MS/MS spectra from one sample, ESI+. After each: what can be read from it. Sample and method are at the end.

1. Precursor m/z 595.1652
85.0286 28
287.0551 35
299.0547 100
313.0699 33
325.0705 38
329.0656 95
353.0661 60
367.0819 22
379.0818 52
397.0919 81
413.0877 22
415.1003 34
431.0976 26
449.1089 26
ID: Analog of isovitexin 2''-O-rhamnoside (CC1OC(OC2C(c3c(O)cc4oc(-c5ccc(O)cc5)cc(=O)c4c3O)OC(CO)C(O)C2O)C(O)C(O)C1O); mass difference +15.9949, +O. Ion C27H31O15+, neutral C27H30O15. Suggests an extra oxygen (hydroxylated or oxidized form). The link is tentative. tR 506 s.

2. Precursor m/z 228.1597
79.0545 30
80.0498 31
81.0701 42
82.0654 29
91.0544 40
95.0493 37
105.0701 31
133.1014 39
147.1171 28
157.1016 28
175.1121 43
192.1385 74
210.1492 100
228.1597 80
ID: The ion is C12H22NO3+. Estimated probability 0.99. tR 485 s.

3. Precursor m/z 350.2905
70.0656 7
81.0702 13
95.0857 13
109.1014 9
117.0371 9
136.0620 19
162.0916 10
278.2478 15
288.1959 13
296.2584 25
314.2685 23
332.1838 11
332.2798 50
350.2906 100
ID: C18H40NO5+; most likely C18H39NO5 as [M+H]+. No structure assigned. Estimated probability 0.93. tR 496 s.

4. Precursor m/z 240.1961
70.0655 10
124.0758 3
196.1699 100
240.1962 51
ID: The ion is C14H26NO2+. Estimated probability 0.98. tR 475 s.

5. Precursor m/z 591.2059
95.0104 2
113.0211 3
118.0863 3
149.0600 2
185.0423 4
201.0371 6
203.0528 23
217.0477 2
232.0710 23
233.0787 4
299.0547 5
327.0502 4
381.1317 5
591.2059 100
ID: C27H36NaO13+; most likely C27H36O13 as [M+Na]+. No structure assigned. Estimated probability 0.92. tR 505 s.
Structure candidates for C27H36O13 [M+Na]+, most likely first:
Guaiacylglycerol beta-sinapyl ether 7-O-glucoside, COc1cc(C(OC2OC(CO)C(O)C(O)C2O)C(CO)Oc2c(OC)cc(C=CCO)cc2OC)ccc1O, p=0.46
COc1cc(C=CCO)ccc1OC(CO)C(OC1OC(CO)C(O)C(O)C1O)c1cc(OC)c(O)c(OC)c1, p=0.13
Citrusin B, COc1cc(C(O)C(CO)Oc2c(OC)cc(C=CCO)cc2OC)ccc1OC1OC(CO)C(O)C(O)C1O, p=0.06
other, p=0.35

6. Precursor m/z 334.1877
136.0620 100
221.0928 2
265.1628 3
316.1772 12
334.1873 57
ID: C16H24N5O3+; most likely C16H23N5O3 as [M+H]+. No structure assigned. Estimated probability 0.95. tR 493 s.
Structure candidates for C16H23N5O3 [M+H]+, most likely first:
O=C(O)CCCCCCCCCC(=O)Nc1ncnc2nc[nH]c12 (in silico), p=0.22
other, p=0.78

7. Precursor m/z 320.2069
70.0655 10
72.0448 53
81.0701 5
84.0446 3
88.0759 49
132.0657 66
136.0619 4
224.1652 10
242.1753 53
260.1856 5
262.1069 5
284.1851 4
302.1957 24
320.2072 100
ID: C15H30NO6+; most likely C15H29NO6 as [M+H]+. No structure assigned. Estimated probability 0.85. tR 482 s.

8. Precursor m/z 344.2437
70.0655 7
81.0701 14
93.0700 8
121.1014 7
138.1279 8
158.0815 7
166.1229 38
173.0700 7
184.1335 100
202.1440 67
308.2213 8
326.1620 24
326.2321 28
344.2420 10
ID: C18H34NO5+; most likely C18H33NO5 as [M+H]+. No structure assigned. Estimated probability 0.86. tR 507 s.

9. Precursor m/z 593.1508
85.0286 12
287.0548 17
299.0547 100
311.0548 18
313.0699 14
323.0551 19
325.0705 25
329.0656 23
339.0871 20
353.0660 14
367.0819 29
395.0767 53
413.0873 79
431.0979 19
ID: The ion is C27H29O15+. Likely class: Flavonoids. Estimated probability 1.00. tR 498 s.

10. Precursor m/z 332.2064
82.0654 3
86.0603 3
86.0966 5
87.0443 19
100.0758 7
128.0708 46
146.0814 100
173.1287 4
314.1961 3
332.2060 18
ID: C16H30NO6+ fits the precursor and fragments; [M+H]+ of C16H29NO6. Structure not assigned. tR 478 s.

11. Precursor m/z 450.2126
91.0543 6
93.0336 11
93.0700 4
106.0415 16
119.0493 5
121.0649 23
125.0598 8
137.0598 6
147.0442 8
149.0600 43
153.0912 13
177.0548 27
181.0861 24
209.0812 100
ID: C23H32NO8+; most likely C23H28O8 as [M+NH4]+. No structure assigned. Estimated probability 0.96. tR 481 s.

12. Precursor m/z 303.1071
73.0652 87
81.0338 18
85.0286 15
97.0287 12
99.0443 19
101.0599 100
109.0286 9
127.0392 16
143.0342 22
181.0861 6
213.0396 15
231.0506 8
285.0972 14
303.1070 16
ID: The ion is C13H19O8+. Estimated probability 0.95. tR 474 s.

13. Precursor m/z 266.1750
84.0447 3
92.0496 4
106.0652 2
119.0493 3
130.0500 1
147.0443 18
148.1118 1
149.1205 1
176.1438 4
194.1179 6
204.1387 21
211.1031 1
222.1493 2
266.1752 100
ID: The ion is C15H24NO3+. Estimated probability 0.98. tR 475 s.

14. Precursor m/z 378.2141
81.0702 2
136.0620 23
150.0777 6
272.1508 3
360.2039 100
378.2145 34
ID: C18H28N5O4+ fits the precursor and fragments; [M+H]+ of C18H27N5O4. Structure not assigned. tR 478 s.

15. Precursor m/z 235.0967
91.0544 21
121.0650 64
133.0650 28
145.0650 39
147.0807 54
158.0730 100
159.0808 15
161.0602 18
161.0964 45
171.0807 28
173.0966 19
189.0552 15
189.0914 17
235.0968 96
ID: C13H15O4+; most likely C13H14O4 as [M+H]+. No structure assigned. Estimated probability 0.81. tR 494 s.

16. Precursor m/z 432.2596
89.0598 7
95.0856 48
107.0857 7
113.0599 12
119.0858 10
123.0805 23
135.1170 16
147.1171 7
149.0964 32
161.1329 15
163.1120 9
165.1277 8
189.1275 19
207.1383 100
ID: C21H38NO8+; most likely C21H34O8 as [M+NH4]+. No structure assigned. Estimated probability 0.92. tR 494 s.

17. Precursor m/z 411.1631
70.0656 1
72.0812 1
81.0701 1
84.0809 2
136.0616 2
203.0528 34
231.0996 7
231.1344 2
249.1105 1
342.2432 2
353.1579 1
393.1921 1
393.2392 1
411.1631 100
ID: C18H28NaO9+; most likely C18H28O9 as [M+Na]+. No structure assigned. Estimated probability 0.97. tR 488 s.
Structure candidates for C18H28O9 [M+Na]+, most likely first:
beta-Glucopyranosyl-11-hydroxyjasmonic acid, CC(C=CCC1C(=O)CCC1CC(=O)O)OC1OC(CO)C(O)C(O)C1O, p=0.10
CC=CC(CC1C(=O)CCC1CC(=O)O)OC1OC(CO)C(O)C(O)C1O, p=0.08
other, p=0.82

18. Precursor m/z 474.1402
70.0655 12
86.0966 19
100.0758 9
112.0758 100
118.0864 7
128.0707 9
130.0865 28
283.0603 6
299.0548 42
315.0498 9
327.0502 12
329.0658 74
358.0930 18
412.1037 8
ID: The ion is C23H24NO10+. Estimated probability 0.96. tR 479 s.

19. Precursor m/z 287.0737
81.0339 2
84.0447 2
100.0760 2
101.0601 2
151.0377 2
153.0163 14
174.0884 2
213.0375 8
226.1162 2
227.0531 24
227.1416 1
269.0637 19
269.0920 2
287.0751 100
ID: C10H16NaO8+; most likely C10H16O8 as [M+Na]+. No structure assigned. Estimated probability 0.95. tR 474 s.

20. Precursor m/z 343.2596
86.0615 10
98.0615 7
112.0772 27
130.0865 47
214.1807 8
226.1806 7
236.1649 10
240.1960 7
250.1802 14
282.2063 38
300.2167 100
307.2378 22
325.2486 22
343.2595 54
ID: C18H35N2O4+; most likely C18H34N2O4 as [M+H]+. No structure assigned. Estimated probability 0.77. tR 500 s.

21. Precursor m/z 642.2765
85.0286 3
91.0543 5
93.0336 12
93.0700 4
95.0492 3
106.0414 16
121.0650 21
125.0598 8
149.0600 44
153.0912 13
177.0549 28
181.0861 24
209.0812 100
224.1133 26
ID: The ion is C30H44NO14+. Estimated probability 0.95. tR 476 s.

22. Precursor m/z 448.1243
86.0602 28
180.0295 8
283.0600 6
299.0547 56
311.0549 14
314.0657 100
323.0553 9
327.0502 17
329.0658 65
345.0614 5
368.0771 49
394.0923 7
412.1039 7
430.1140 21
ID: The ion is C21H22NO10+. Estimated probability 1.00. tR 475 s.

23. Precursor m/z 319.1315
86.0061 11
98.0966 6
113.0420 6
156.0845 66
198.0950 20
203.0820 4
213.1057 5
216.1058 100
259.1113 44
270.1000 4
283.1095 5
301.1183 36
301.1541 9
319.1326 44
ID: C13H23N2O5S+; most likely C13H22N2O5S as [M+H]+. No structure assigned. Likely class: Carboxylic acids and derivatives. Estimated probability 0.94. tR 487 s.

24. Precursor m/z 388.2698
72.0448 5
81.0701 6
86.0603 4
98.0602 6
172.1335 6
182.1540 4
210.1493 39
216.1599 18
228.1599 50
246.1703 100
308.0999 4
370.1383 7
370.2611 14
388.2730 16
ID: C20H38NO6+; most likely C20H37NO6 as [M+H]+. No structure assigned. Estimated probability 0.95. tR 505 s.

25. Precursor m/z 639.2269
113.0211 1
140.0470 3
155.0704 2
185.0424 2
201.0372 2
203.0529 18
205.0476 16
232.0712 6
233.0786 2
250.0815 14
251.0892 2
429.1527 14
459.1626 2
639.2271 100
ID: C28H40NaO15+; most likely C28H40O15 as [M+Na]+. No structure assigned. Estimated probability 1.00. tR 472 s.

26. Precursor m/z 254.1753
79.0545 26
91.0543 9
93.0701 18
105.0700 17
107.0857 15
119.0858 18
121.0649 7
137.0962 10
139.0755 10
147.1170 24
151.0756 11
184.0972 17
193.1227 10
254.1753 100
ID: The ion is C14H24NO3+. Estimated probability 0.99. tR 493 s.

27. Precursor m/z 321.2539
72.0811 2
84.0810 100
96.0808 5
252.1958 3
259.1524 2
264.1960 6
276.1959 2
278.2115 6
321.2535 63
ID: The ion is C19H33N2O2+. Estimated probability 0.99. tR 503 s.

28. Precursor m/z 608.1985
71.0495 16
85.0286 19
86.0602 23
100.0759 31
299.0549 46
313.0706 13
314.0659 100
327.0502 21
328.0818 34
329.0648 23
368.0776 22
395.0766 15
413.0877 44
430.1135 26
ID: C28H34NO14+; most likely C28H33NO14 as [M+H]+. No structure assigned. Estimated probability 0.93. tR 479 s.

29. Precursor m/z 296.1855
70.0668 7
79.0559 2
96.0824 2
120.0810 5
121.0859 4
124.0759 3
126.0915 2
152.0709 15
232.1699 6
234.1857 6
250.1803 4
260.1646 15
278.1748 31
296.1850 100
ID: C16H26NO4+; most likely C16H25NO4 as [M+H]+. No structure assigned. Estimated probability 0.84. tR 490 s.

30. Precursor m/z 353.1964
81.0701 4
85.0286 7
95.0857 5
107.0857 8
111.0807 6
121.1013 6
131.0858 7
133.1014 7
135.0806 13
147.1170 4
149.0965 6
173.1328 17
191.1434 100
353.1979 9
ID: The ion is C19H29O6+. Estimated probability 0.99. tR 478 s.

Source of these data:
Organism listed for the study: Solanum lycopersicum
Instrument: Q Exactive
Study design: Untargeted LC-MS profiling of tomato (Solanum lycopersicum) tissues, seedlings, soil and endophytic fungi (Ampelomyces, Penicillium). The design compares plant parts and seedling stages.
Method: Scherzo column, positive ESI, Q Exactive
Extract: methanol-water (1:1)
Material: soil
Study: Tomato Endophyte Positive Mode
Tags: Tomato, Endophyte
